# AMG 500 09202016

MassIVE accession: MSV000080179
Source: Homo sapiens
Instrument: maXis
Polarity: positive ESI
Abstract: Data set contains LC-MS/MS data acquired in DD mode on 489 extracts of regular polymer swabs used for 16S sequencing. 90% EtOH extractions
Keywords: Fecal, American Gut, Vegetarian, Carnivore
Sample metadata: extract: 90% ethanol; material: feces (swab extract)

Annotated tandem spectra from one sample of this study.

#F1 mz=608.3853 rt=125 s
87.0431,9(C4H7O2+) 89.0583,35 133.0848,100(C6H13O3+) 147.0988,9 175.0937,7 177.1122,48(C8H17O4+) 221.1398,24(C13H19NO2+•) 236.1234,8
256.0959,7(C15H14NO3+) 309.1579,8 319.1214,8(C10H23O11+) 327.2025,12(C14H31O8+) 343.3899,14 390.9588,10 419.0333,11 426.9885,10
502.0522,10 522.4650,8 591.3575,90(C26H55O14+ (loss of NH3)) 592.3563,18(C25H54NO14+ (loss of CH4)) 593.3394,7 593.3871,8
Result: Ion formula C26H58NO14+; adduct and structure open.

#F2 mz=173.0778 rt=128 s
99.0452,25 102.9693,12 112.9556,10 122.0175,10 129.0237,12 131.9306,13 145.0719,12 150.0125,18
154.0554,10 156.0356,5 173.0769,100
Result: No annotation.

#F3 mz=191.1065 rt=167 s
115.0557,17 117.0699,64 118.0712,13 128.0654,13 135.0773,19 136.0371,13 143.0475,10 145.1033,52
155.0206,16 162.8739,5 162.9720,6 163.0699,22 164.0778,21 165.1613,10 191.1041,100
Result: No confident match or formula.

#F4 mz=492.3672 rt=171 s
128.0701,12(C6H10NO2+) 140.1080,3 147.1162,5(C11H15+) 474.3582,100(C29H48NO4+ (loss of H2O)) 475.3624,27 476.3591,4 490.1519,3 492.3676,5(precursor)
Result: Likely formula C29H49NO5 ([M+H]+, ion C29H50NO5+).

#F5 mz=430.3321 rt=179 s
81.0711,3 83.0511,2 100.0763,3(C5H10NO+) 121.1011,2(C9H13+) 128.0710,17(C6H10NO2+) 133.0637,2(C9H9O+) 145.1015,3(C11H13+) 147.1186,3
156.0997,2 161.1314,3(C12H17+) 175.0875,4 193.1214,2(C12H17O2+) 255.2156,5 273.2180,3 276.1129,2 316.1608,2
369.3427,2 412.3160,2 428.1903,3 428.2697,2 428.3171,2 430.3313,100(precursor)
Result: Ion formula C27H44NO3+; adduct and structure open.

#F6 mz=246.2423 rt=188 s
88.0748,4(C4H10NO+) 106.0852,1(C4H12NO2+) 124.0861,3 153.0667,1 156.1762,1 157.1817,3 163.1450,2 184.1270,2
184.1687,20(C11H22NO+ (loss of C3H10O)) 185.1724,5 187.9807,2 202.2219,2 218.2112,6(C12H28NO2+ (loss of C2H4)) 228.2334,1 229.9793,1 246.2420,100(precursor)
Result: Ion formula C14H32NO2+; adduct and structure open. Likely class: Fatty Acyls.
Candidates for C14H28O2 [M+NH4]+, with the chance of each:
Myristic acid, CCCCCCCCCCCCCC(=O)O, p=0.30
not listed, p=0.70

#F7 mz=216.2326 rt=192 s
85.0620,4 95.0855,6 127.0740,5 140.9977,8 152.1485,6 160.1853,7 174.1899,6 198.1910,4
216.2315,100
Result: Not annotated.

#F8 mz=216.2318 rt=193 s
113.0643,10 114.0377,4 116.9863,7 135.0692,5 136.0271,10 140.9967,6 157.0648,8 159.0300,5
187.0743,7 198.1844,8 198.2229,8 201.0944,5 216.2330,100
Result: No confident match or formula.

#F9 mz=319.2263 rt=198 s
81.0704,29(C6H9+) 97.0655,22(C6H9O+) 119.0845,14(C9H11+) 121.1004,17(C9H13+) 123.1170,19(C9H15+) 125.0824,10 131.0831,10 147.1144,18
151.1026,11 155.0872,13 157.0895,17 163.1465,15 173.1328,10(C13H17+) 183.1467,16 193.1279,13 194.1307,10(C12H18O2+•)
199.1455,14 201.1488,11(C11H21O3+) 255.2090,35(C19H27+ (loss of CH2O2 + H2O)) 273.2205,100(C19H29O+ (loss of CH2O2)) 301.2162,32(C20H29O2+ (loss of H2O)) 317.2257,16
Result: Ion formula C20H31O3+; adduct and structure open.

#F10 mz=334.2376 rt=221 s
86.0962,29(C5H12N+) 88.0757,4(C4H10NO+) 97.1003,4(C7H13+) 105.0704,5(C8H9+) 107.0483,4(C7H7O+) 107.0745,6 109.0651,4(C7H9O+) 121.0689,5
122.0748,5 123.0432,28(C7H7O2+) 124.0483,4 128.1050,5 153.0870,9 161.1255,6 173.1287,4 180.0939,4(C14H12+•)
197.1195,5 227.2019,5 270.2436,4 277.2727,4 293.1517,6 334.2374,100(precursor)
Result: Ion formula C20H32NO3+; adduct and structure open.

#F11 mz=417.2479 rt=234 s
79.0555,20 80.0583,8 81.0696,19(C6H9+) 93.0696,38(C7H9+) 95.0851,32(C7H11+) 107.0855,34(C8H11+) 109.1014,22(C8H13+) 111.1170,7(C8H15+)
119.0848,13(C9H11+) 121.1019,54(C9H13+) 128.0637,8 135.1165,35(C10H15+) 149.1302,8 177.1124,9(C8H17O4+) 177.1628,100(C13H21+) 178.1631,11
185.0786,7 195.1748,16(C13H23O+) 201.1322,8 237.1831,23(C15H25O2+) 297.2042,12(C17H29O4+) 415.2743,9
Result: Likely formula C21H36O8 ([M+H]+, ion C21H37O8+).

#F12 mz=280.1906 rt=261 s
81.0699,1 93.0732,1 107.0844,1 109.1021,1 122.0956,2(C8H12N+) 150.0924,6 152.1057,2(C9H14NO+) 164.1074,2(C10H14NO+)
178.1250,2 194.0817,4(C10H12NO3+ (loss of C6H14)) 195.0878,5(C10H13NO3+•) 224.1280,31(C12H18NO3+ (loss of C4H8)) 225.1319,5 250.1444,1(C14H20NO3+ (loss of C2H6)) 256.1976,1 261.2239,1
263.2326,1 280.1910,100(precursor)
Result: Likely formula C16H25NO3 ([M+H]+, ion C16H26NO3+).
